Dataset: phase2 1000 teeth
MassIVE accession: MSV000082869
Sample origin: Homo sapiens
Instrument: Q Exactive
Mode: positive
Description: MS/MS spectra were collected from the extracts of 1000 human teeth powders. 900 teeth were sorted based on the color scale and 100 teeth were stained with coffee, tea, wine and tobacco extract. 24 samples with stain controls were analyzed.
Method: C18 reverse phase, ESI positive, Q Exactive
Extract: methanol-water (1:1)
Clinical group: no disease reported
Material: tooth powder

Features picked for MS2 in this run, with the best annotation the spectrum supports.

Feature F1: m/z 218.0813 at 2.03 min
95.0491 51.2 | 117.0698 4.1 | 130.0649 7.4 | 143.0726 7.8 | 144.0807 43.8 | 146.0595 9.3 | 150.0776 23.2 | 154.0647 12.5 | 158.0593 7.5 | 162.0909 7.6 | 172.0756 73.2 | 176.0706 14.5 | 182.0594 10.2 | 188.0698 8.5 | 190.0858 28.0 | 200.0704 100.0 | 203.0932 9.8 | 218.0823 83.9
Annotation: The ion is C12H12NO3+.
Possible structures for C12H13NO4 [M+H-H2O]+ (probability): 30% O=Cc1ccc(CO)n1Cc1ccc(CO)o1 | 70% none of these

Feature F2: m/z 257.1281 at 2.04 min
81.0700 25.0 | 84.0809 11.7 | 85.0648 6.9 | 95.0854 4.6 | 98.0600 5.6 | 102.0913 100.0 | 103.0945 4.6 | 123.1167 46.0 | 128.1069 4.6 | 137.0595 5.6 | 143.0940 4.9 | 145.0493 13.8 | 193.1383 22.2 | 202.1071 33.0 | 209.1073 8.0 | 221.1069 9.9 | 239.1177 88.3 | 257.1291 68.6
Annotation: Assigned ions: 239.1177 C15H15N2O+, 102.0913 C5H12NO+. The ion is C15H17N2O2+. Likely class: Harmala alkaloids.

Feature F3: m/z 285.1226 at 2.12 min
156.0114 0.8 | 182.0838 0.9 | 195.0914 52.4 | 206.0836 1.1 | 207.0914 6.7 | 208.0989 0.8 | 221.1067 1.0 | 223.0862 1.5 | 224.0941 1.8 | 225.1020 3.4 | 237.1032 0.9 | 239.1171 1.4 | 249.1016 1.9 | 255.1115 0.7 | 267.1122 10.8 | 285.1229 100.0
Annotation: Peaks explained: 267.1122 C16H15N2O2+, 207.0914 C14H11N2+, 195.0914 C13H11N2+. Likely formula C16H16N2O3 ([M+H]+, ion C16H17N2O3+).
Possible structures for C16H16N2O3 [M+H]+ (probability): 34% 5-(9H-pyrido[3,4-b]indol-1-yl)pent-4-ene-1,2,3-triol, OCC(O)C(O)C=Cc1nccc2c1[nH]c1ccccc12 | 20% 4-benzo[g]quinoxalin-3-ylbutane-1,2,3-triol, OCC(O)C(O)Cc1cnc2cc3ccccc3cc2n1 | 46% none of these

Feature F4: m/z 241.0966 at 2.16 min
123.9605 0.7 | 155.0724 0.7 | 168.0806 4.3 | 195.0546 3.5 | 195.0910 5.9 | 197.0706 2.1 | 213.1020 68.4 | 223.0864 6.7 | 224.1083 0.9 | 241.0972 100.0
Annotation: Likely formula C14H12N2O2 ([M+H]+, ion C14H13N2O2+).
Possible structures for C14H12N2O2 [M+H]+ (probability): 38% 1-Ethyl-beta-carboline-3-carboxylic acid, CCc1nc(C(=O)O)cc2c1[nH]c1ccccc12 | 4% 1,4-dimethyl-5H-pyrido[4,3-b]indole-3-carboxylic acid, Cc1c(C(=O)O)nc(C)c2c1[nH]c1ccccc12 | 58% none of these

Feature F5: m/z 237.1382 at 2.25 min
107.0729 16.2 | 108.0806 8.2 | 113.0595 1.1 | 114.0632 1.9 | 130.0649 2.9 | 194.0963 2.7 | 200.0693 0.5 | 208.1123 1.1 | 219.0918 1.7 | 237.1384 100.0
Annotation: The ion is C16H17N2+.

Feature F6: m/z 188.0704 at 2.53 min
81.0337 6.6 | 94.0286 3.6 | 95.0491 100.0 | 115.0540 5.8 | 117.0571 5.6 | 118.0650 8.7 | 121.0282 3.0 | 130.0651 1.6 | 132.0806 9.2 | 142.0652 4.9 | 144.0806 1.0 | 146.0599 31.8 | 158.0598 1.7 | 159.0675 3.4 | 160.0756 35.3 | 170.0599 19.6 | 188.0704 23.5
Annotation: The ion is C11H10NO2+.

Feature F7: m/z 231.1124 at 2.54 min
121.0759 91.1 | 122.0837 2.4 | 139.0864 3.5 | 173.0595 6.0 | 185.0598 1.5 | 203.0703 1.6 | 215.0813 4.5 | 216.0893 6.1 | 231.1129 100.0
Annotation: Likely formula C13H14N2O2 ([M+H]+, ion C13H15N2O2+).

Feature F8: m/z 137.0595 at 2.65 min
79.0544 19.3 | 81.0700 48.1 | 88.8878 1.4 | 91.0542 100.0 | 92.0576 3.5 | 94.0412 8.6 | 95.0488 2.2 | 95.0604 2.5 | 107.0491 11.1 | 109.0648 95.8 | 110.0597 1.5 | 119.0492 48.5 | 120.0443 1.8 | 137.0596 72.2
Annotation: The ion is C8H9O2+.
Possible structures for C8H8O2 [M+H]+ (probability): 10% Phenylacetic acid, O=C(O)Cc1ccccc1 | 3% 5-[(E)-but-2-enylidene]furan-2-one, CC=CC=C1C=CC(=O)O1 | 87% none of these

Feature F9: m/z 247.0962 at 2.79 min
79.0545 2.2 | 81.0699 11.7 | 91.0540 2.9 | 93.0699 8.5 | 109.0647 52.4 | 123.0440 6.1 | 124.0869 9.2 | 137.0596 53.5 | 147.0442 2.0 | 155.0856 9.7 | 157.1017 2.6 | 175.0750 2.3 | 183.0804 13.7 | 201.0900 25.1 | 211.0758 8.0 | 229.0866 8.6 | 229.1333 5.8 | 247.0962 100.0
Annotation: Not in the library, but it fragments like piceatannol (Oc1cc(O)cc(C=Cc2ccc(O)c(O)c2)c1) offset by +2.0157 = +H2. Ion C14H15O4+, neutral C14H14O4. The link is tentative.

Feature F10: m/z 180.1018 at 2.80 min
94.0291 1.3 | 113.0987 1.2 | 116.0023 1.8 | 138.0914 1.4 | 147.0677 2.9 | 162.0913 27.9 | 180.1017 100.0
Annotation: Main product ions: 162.0913 C10H12NO+, 138.0914 C8H12NO+, 94.0291 C5H4NO+. Likely formula C10H13NO2 ([M+H]+, ion C10H14NO2+).

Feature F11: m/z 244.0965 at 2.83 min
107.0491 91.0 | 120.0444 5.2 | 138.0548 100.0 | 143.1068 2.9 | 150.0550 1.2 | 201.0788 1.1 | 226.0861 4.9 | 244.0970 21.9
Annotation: Fragment formulas: 226.0861 C14H12NO2+, 138.0548 C7H8NO2+, 120.0444 C7H6NO+, 107.0491 C7H7O+. Likely formula C14H13NO3 ([M+H]+, ion C14H14NO3+). Likely class: Benzene and substituted derivatives.

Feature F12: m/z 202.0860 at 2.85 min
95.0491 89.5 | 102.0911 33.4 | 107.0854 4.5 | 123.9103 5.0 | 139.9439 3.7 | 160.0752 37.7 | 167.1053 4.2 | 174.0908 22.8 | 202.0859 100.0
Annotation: The ion is C12H12NO2+.
